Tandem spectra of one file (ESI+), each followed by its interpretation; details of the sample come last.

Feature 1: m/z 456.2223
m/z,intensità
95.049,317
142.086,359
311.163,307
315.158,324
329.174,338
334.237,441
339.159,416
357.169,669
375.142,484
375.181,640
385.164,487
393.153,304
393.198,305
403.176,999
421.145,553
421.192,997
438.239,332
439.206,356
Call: Ion formula C22H34NO9+; adduct and structure open. It comes off at 5.6 min.
Fragment ions: 95.049 C6H7O+; 311.163 C20H23O3+; 315.158 C19H23O4+; 329.174 C20H25O4+; 334.237 C20H32NO3+; 339.159 C21H23O4+; 357.169 C21H25O5+ loss of CH9NO4; 375.142 C20H23O7+ loss of C2H11NO2; 375.181 C21H27O6+ loss of CH7NO3; 385.164 C22H25O6+ loss of H9NO3; 393.153 C20H25O8+ loss of C2H9NO; 403.176 C22H27O7+ loss of 2 H2O + NH3

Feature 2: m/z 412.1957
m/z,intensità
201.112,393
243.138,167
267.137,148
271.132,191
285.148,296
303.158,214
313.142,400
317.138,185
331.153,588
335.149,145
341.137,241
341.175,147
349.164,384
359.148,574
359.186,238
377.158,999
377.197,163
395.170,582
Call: Likely formula C20H26O8 ([M+NH4]+, ion C20H30NO8+). It comes off at 5.6 min.
Fragment ions: 201.112 C10H17O4+; 243.138 C16H19O2+; 267.137 C18H19O2+; 271.132 C17H19O3+; 285.148 C18H21O3+; 303.158 C18H23O4+; 313.142 C19H21O4+ loss of CH9NO4; 317.138 C18H21O5+ loss of C2H9NO3; 331.153 C19H23O5+ loss of CH7NO3; 335.149 C18H23O6+ loss of C2H7NO2; 341.137 C20H21O5+ loss of H9NO3; 349.164 C19H25O6+ loss of CH5NO2; 359.148 C20H23O6+ loss of 2 H2O + NH3; 377.158 C20H25O7+ loss of H2O + NH3; 395.170 C20H27O8+ loss of NH3

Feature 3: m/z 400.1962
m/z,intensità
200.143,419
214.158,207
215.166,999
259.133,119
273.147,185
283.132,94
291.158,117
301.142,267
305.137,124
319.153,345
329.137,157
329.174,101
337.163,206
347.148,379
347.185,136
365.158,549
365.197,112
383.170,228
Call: Ion formula C19H30NO8+; adduct and structure open. It comes off at 5.7 min.
Fragment ions: 200.143 C14H18N+; 214.158 C15H20N+; 215.166 C15H21N+•; 259.133 C16H19O3+; 273.147 C17H21O3+; 283.132 C18H19O3+; 291.158 C17H23O4+; 301.142 C18H21O4+ loss of CH9NO4; 305.137 C17H21O5+ loss of C2H9NO3; 319.153 C18H23O5+ loss of CH7NO3; 329.137 C19H21O5+ loss of H9NO3; 337.163 C18H25O6+ loss of CH5NO2; 347.148 C19H23O6+ loss of 2 H2O + NH3; 365.158 C19H25O7+ loss of H2O + NH3; 383.170 C19H27O8+ loss of NH3

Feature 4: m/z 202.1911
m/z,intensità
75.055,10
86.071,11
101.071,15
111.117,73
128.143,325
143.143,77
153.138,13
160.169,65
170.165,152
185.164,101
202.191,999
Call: Likely formula C10H23N3O ([M+H]+, ion C10H24N3O+). It comes off at 5.7 min.
Fragment ions: 101.071 C4H9N2O+; 111.117 C8H15+ loss of C2H9N3O; 128.143 C8H18N+ loss of C2H6N2O; 143.143 C9H19O+ loss of CH5N3; 153.138 C9H17N2+ loss of CH7NO; 160.169 C9H22NO+ loss of CH2N2; 170.165 C9H20N3+ loss of CH4O; 185.164 C10H21N2O+ loss of NH3; 202.191 C10H24N3O+ (precursor)

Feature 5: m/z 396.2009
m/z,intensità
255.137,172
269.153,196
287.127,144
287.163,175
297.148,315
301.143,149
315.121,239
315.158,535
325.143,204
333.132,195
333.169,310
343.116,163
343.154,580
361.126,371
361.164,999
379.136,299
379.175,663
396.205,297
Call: Likely formula C20H26O7 ([M+NH4]+, ion C20H30NO7+). It comes off at 5.7 min.
Fragment ions: 255.137 C17H19O2+; 269.153 C18H21O2+; 287.127 C17H19O4+; 287.163 C18H23O3+; 297.148 C19H21O3+ loss of CH9NO4; 301.143 C18H21O4+ loss of C2H9NO3; 315.121 C18H19O5+ loss of C2H11NO2; 315.158 C19H23O4+ loss of CH7NO3; 325.143 C20H21O4+ loss of H9NO3; 333.132 C18H21O6+ loss of C2H9NO; 333.169 C19H25O5+ loss of CH5NO2; 343.154 C20H23O5+ loss of 2 H2O + NH3; 361.164 C20H25O6+ loss of H2O + NH3; 379.175 C20H27O7+ loss of NH3; 396.205 C20H30NO7+ (precursor)
